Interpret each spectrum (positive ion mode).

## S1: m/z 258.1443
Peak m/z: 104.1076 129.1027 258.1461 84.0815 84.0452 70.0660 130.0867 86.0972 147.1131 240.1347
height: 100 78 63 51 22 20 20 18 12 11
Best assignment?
Composition C11H20N3O4+; not identified further. Likely class: Carboxylic acids and derivatives. RT = 0.6 min.
Assigned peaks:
  70.0660: C4H8N+
  84.0452: C4H6NO+
  84.0815: C5H10N+
  86.0972: C5H12N+
  104.1076: C5H14NO+
  129.1027: C6H13N2O+
  130.0867: C6H12NO2+
  147.1131: C6H15N2O2+
  240.1347: C11H18N3O3+
  258.1461: precursor

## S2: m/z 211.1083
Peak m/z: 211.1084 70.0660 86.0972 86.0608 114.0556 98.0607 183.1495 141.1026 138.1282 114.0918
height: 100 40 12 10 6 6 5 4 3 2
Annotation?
Likely formula C10H14N2O3 ([M+H]+, ion C10H15N2O3+). Likely class: Carboxylic acids and derivatives. RT = 1.1 min.
Assigned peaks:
  70.0660: C4H8N+
  86.0608: C4H8NO+
  86.0972: C5H12N+
  98.0607: C5H8NO+
  114.0556: C5H8NO2+
  114.0918: C6H12NO+
  141.1026: C7H13N2O+
  211.1084: precursor
Chance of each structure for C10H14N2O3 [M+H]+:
  Cyclic-Pro-hyp, O=C1C2CC(O)CN2C(=O)C2CCCN12: 35%
  none of these: 65%

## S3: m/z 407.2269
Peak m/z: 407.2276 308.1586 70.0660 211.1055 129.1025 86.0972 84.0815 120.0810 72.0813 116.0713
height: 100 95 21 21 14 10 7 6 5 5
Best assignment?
Likely formula C18H32N4O5 ([M+Na]+, ion C18H32N4NaO5+). Likely class: Polypeptides. RT = 3.3 min.
Assigned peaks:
  70.0660: C4H8N+
  72.0813: C4H10N+
  84.0815: C5H10N+
  86.0972: C5H12N+
  116.0713: C5H10NO2+
  120.0810: C8H10N+
  129.1025: C6H13N2O+
  211.1055: C8H16N2NaO3+
  308.1586: C13H23N3NaO4+
  407.2276: precursor
Chance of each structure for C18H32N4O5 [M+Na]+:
  CCC(C)C(N)C(=O)NCC(=O)N1CCCC1C(=O)NC(C(=O)O)C(C)C (in silico): 12%
  CC(C)CC(N)C(=O)NCC(=O)N1CCCC1C(=O)NC(C(=O)O)C(C)C (in silico): 12%
  none of these: 76%

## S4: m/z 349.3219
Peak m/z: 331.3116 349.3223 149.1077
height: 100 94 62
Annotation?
Composition C22H41N2O+; not identified further. RT = 10.4 min.
Assigned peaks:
  149.1077: C9H13N2+
  331.3116: C22H39N2+
  349.3223: precursor
Chance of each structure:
  CCCCCCCCCCCCCCC1([O-])C=CC2=[N+](C)CCCN21 as [M+H]+: 9%
  4-(4,5-dihydro-1H-imidazol-2-yl)nonadeca-3,5-dien-1-ol, CCCCCCCCCCCCCC=CC(=CCCO)C1=NCCN1 as [M+H]+: 5%
  CCCCCCCCCCCCCCC1(O)C=CC2=[N+](C)CCCN21 as [M]+: 5%
  1-(2-heptadec-8-enylimidazol-1-yl)ethanol, CCCCCCCCC=CCCCCCCCc1nccn1C(C)O as [M+H]+: 4%
  none of these: 77%

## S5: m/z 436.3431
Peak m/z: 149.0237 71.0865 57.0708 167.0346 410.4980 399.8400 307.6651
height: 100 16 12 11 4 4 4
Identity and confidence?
Likely formula C26H42O4 ([M+NH4]+, ion C26H46NO4+). Likely class: Benzene and substituted derivatives. RT = 12.5 min.
Assigned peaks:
  57.0708: C4H9+
  71.0865: C5H11+
  149.0237: C8H5O3+
  167.0346: C8H7O4+
Chance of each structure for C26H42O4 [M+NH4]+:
  Dinonyl phthalate, CCCCCCCCCOC(=O)c1ccccc1C(=O)OCCCCCCCCC: 11%
  Octyl decyl phthalate, CCCCCCCCCCOC(=O)c1ccccc1C(=O)OCCCCCCCC: 5%
  1-O-heptyl 2-O-undecyl benzene-1,2-dicarboxylate, CCCCCCCCCCCOC(=O)c1ccccc1C(=O)OCCCCCCC: 4%
  bis(2-ethylheptyl) benzene-1,2-dicarboxylate, CCCCCC(CC)COC(=O)c1ccccc1C(=O)OCC(CC)CCCCC: 3%
  none of these: 77%

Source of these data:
Species: Bacteroides vulgatus
Acquired on: Q Exactive
Run details: extract: methanol-water 1:1; treatment: chemical mixture added; method: C18 reverse phase, positive ESI, Q Exactive; time: 0 h; strain: ATCC 8482
Study: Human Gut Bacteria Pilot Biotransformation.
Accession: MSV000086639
